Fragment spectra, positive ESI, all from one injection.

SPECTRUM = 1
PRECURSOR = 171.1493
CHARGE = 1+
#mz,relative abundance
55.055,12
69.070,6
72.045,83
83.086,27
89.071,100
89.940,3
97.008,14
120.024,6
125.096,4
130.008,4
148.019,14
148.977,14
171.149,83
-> Likely formula C9H18N2O ([M+H]+, ion C9H19N2O+). Retention 259 s.
Peaks:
- 55.055: C4H7+
- 69.070: C5H9+
- 72.045: C3H6NO+
- 83.086: C6H11+
- 89.071: C3H9N2O+
- 171.149: C9H19N2O+ (precursor)
Structure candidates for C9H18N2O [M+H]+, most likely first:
- 0.50 3-Cyclohexyl-1,1-dimethylurea, CN(C)C(=O)NC1CCCCC1
- 0.50 none of these

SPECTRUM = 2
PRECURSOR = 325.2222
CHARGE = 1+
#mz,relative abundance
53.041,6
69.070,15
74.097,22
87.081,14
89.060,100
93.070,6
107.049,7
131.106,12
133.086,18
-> Likely formula C15H32O7 ([M+H]+, ion C15H33O7+). Class: Organooxygen compounds. Retention 262 s.
Peaks:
- 69.070: C5H9+
- 87.081: C5H11O+
- 89.060: C4H9O2+
- 93.070: C7H9+
- 107.049: C7H7O+
- 133.086: C6H13O3+
Structure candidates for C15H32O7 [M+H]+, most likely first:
- 0.12 CCCOCCOCCOCCOCCOCCOCCO
- 0.04 CCCC(O)COCCOCCOCCOCCOCCO
- 0.84 none of these

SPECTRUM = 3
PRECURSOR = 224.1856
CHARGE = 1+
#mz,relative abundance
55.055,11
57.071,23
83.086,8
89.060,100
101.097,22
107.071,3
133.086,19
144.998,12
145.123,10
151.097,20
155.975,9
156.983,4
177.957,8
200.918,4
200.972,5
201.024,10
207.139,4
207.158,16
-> Triethylene glycol monobutyl ether, CCCCOCCOCCOCCO; C10H22O4, [M+NH4]+. No standard was run. Class: Organooxygen compounds. Retention 266 s.
Peaks:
- 55.055: C4H7+
- 57.071: C4H9+
- 83.086: C6H11+
- 89.060: C4H9O2+
- 101.097: C6H13O+
- 145.123: C8H17O2+
- 151.097: C6H15O4+
Structure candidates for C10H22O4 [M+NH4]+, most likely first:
- 0.96 Triethylene glycol monobutyl ether, CCCCOCCOCCOCCO
- 0.04 none of these

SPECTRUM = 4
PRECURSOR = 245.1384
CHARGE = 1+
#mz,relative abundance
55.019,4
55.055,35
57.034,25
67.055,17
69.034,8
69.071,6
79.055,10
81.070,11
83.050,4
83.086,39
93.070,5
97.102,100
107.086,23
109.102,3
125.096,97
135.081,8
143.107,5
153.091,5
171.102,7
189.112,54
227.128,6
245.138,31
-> Ion formula C12H21O5+; adduct and structure open. Retention 257 s.
Peaks:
- 55.055: C4H7+
- 57.034: C3H5O+
- 67.055: C5H7+
- 69.034: C4H5O+
- 69.071: C5H9+
- 79.055: C6H7+
- 81.070: C6H9+
- 83.086: C6H11+
- 93.070: C7H9+
- 97.102: C7H13+
- 107.086: C8H11+
- 125.096: C8H13O+
- 135.081: C9H11O+
- 143.107: C8H15O2+
- 153.091: C9H13O2+
- 171.102: C9H15O3+
- 189.112: C9H17O4+
- 227.128: C12H19O4+
- 245.138: C12H21O5+ (precursor)

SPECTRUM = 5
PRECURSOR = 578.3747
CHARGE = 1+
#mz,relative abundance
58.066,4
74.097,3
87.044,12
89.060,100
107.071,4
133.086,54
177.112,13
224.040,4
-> Likely formula C25H52O13 ([M+NH4]+, ion C25H56NO13+). Retention 265 s.
Peaks:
- 87.044: C4H7O2+
- 89.060: C4H9O2+
- 133.086: C6H13O3+
- 177.112: C8H17O4+
Structure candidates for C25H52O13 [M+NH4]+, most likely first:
- 0.19 COCCOCCOCCOCCOCCOCCOCCOCCOCCOCCOCCOCCO
- 0.11 CC(O)COCCOCCOCCOCCOCCOCCOCCOCCOCCOCCOCCO
- 0.70 none of these

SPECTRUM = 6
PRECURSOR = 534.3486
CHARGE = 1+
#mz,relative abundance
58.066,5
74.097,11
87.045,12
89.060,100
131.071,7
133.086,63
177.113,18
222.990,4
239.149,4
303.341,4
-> Likely formula C23H48O12 ([M+NH4]+, ion C23H52NO12+). Class: Organooxygen compounds. Retention 257 s.
Peaks:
- 87.045: C4H7O2+
- 89.060: C4H9O2+
- 131.071: C6H11O3+
- 133.086: C6H13O3+
- 177.113: C8H17O4+
Structure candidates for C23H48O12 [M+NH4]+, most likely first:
- 0.30 CC(O)COCCOCCOCCOCCOCCOCCOCCOCCOCCOCCO
- 0.28 COCCOCCOCCOCCOCCOCCOCCOCCOCCOCCOCCO
- 0.12 OCCCOCCOCCOCCOCCOCCOCCOCCOCCOCCOCCO
- 0.03 CC(CO)OCCOCCOCCOCCOCCOCCOCCOCCOCCOCCO (in silico)
- 0.27 none of these

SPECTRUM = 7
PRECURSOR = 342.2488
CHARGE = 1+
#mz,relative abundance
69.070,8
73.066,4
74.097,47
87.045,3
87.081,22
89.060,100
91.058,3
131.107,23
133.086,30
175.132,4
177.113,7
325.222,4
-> Ion formula C15H36NO7+; adduct and structure open. Class: Organooxygen compounds. Retention 261 s.
Peaks:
- 69.070: C5H9+
- 73.066: C4H9O+
- 87.081: C5H11O+
- 89.060: C4H9O2+
- 131.107: C7H15O2+
- 133.086: C6H13O3+
- 177.113: C8H17O4+

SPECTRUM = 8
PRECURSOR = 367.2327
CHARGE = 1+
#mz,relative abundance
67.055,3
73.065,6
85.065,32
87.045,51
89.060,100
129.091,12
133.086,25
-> Likely formula C17H34O8 ([M+H]+, ion C17H35O8+). Class: Organooxygen compounds. Retention 256 s.
Peaks:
- 73.065: C4H9O+
- 85.065: C5H9O+
- 87.045: C4H7O2+
- 89.060: C4H9O2+
- 129.091: C7H13O2+
- 133.086: C6H13O3+
Structure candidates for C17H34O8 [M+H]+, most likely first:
- 0.20 C=CCOCCOCCOCCOCCOCCOCCOCCO
- 0.10 C=C(C)OCCOCCOCCOCCOCCOCCOCCO
- 0.70 none of these

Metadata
Instrument: Q Exactive HF
Preparation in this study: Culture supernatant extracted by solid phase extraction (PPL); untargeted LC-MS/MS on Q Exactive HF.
Sample metadata: run type: medium control; extract: solid phase extraction (PPL)
Project: Iron Oxidizing Bacteria Exo-Metabolomics
Accession: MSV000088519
